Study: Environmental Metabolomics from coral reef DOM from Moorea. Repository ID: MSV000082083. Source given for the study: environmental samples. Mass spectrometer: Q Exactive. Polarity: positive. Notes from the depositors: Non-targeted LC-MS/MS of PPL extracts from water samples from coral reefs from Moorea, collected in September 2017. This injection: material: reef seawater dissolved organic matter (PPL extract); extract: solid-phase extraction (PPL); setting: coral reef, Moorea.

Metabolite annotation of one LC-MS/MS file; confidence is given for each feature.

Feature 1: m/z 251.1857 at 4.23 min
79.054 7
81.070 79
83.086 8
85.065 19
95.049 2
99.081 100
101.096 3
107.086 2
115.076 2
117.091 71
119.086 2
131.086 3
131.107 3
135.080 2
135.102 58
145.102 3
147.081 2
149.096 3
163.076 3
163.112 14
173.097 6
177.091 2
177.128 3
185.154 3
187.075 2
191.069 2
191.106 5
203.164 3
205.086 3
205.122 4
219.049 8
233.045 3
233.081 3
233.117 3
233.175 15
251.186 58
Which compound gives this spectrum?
[M+H]+ of C12H26O5. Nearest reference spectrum 2,2'-(Oxydimethanediyl)bis(2-ethylpropane-1,3-diol), C(OCC(CC)(CO)CO)C(CC)(CO)CO; the fit is partial, so an isomer is as likely.

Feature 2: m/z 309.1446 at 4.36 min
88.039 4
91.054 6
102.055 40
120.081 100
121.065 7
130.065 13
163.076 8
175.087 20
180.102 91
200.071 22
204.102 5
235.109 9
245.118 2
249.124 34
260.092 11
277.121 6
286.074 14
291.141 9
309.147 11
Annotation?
Level 3: related to the [M+H]+ ion of 3-amino-4-((1-methoxy-1-oxo-3-phenylpropan-2-yl)amino)-2-oxobutanoic acid, COC(=O)C(Cc1ccccc1)NCC(N)C(=O)C(=O)O, with +CH2 (+14.0157 Da). 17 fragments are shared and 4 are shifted. So [M+H]+ of C15H20N2O5. Probably one more CH2 (methylated form or homolog); the site is not known. The formula is firmer than the structure.

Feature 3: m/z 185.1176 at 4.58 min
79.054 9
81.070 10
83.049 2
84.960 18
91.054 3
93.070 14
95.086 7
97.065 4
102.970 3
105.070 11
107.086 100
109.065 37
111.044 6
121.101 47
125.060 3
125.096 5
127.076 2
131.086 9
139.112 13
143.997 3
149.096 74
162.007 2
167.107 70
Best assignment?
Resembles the [M+H]+ spectrum of Loliolide (CC1(C)CC(O)CC2(C)OC(=O)C=C12, m/z 197.1172); the precursor differs by -C. (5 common, 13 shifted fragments) Formula C10H16O3, [M+H]+. Treat the relationship as a lead only.

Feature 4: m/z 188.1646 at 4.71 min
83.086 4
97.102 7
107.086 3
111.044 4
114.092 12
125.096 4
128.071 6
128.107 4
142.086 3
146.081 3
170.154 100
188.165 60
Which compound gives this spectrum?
C10H22NO2+; most likely C10H21NO2 as [M+H]+. No structure assigned. (p = 0.82)

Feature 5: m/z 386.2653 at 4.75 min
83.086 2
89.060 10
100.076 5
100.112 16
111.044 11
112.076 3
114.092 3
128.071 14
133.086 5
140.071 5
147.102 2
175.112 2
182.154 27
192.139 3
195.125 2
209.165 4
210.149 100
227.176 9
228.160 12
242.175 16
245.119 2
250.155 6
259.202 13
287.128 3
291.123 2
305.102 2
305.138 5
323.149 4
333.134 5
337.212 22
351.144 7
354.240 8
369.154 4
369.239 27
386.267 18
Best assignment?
C19H36N3O5+; most likely C19H35N3O5 as [M+H]+. No structure assigned. (p = 0.91)

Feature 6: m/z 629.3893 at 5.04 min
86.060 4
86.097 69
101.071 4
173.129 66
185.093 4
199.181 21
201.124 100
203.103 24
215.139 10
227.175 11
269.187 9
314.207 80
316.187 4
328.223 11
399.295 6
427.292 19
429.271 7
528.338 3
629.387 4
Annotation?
C29H53N6O9+; most likely C29H52N6O9 as [M+H]+. No structure assigned. (p = 0.95)

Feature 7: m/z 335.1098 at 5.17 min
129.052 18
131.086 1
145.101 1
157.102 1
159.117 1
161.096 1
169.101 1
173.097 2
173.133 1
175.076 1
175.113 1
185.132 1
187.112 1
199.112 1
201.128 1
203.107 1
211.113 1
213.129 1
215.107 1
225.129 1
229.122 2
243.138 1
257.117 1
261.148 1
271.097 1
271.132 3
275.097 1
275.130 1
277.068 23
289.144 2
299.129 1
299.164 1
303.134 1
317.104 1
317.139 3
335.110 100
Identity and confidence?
C15H20NaO7+; most likely C15H20O7 as [M+Na]+. No structure assigned. (p = 0.96)

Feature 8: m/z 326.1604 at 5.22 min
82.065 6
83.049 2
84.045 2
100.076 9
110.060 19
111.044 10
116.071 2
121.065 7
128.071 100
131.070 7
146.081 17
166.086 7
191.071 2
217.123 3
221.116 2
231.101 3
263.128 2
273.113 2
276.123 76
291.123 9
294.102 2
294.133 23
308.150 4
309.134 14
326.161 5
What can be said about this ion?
Composition C16H24NO6+; not identified further. (p = 1.00)

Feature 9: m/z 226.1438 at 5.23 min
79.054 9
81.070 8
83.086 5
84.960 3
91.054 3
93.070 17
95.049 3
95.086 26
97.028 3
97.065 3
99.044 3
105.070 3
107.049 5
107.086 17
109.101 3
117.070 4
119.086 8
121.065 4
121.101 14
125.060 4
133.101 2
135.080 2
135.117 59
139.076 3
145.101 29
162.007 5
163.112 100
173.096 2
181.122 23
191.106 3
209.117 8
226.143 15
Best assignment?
Composition C12H20NO3+; not identified further. (p = 1.00)

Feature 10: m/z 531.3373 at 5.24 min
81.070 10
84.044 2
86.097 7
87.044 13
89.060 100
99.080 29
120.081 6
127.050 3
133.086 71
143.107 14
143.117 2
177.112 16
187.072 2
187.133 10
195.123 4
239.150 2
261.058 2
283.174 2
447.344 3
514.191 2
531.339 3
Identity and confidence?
Composition C24H51O12+; not identified further. (p = 0.98)

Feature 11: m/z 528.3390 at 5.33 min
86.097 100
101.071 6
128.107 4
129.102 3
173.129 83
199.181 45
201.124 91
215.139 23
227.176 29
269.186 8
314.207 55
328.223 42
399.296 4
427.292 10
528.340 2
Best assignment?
C25H46N5O7+; most likely C25H45N5O7 as [M+H]+. No structure assigned. Class: Carboxylic acids and derivatives. (p = 0.97)

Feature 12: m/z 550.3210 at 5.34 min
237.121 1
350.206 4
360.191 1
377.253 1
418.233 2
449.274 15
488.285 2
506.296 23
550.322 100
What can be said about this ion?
C25H45N5NaO7+; most likely C25H45N5O7 as [M+Na]+. No structure assigned. (p = 0.97)

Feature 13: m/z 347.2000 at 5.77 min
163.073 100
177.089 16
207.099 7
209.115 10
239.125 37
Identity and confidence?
Not annotated.

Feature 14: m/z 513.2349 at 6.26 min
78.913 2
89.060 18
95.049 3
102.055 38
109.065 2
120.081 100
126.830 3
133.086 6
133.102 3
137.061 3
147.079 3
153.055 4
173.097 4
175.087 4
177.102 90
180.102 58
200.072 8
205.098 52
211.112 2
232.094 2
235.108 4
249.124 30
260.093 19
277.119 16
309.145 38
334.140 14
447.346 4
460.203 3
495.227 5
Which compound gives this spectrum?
C26H33N4O7+; most likely C26H32N4O7 as [M+H]+. No structure assigned. Class: Polypeptides. (p = 1.00)

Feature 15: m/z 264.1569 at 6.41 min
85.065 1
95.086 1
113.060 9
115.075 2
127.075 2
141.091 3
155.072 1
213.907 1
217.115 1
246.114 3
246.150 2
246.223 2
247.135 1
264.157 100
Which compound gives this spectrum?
Composition C13H23NNaO3+; not identified further. This ion alone may not settle the call. (p = 0.97)

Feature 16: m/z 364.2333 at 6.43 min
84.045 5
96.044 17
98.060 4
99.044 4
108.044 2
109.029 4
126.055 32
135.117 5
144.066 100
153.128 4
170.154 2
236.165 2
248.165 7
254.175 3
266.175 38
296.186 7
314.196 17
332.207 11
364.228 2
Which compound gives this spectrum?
C17H34NO7+; most likely C17H33NO7 as [M+H]+. No structure assigned. Class: Organooxygen compounds. (p = 0.98)

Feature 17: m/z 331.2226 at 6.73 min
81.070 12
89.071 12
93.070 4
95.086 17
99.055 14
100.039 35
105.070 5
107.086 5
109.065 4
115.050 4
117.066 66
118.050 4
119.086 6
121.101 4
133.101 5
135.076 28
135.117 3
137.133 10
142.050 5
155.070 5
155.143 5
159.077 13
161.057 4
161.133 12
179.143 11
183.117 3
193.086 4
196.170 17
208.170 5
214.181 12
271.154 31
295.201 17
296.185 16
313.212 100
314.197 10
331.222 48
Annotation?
C16H31N2O5+; most likely C16H30N2O5 as [M+H]+. No structure assigned. Class: Carboxylic acids and derivatives. (p = 0.90)

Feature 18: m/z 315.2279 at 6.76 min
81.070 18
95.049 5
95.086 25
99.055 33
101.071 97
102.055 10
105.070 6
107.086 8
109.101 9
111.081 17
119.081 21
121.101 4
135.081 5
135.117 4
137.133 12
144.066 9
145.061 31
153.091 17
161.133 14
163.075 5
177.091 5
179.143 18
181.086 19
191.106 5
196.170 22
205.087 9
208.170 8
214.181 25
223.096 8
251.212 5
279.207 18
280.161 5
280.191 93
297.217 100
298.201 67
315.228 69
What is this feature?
C16H31N2O4+; most likely C16H30N2O4 as [M+H]+. No structure assigned. (p = 0.78).
Ranked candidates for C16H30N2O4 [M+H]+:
17% CCCCCCC=CCC(O)CC(=O)NC(CCN)C(=O)O (in silico)
83% not listed
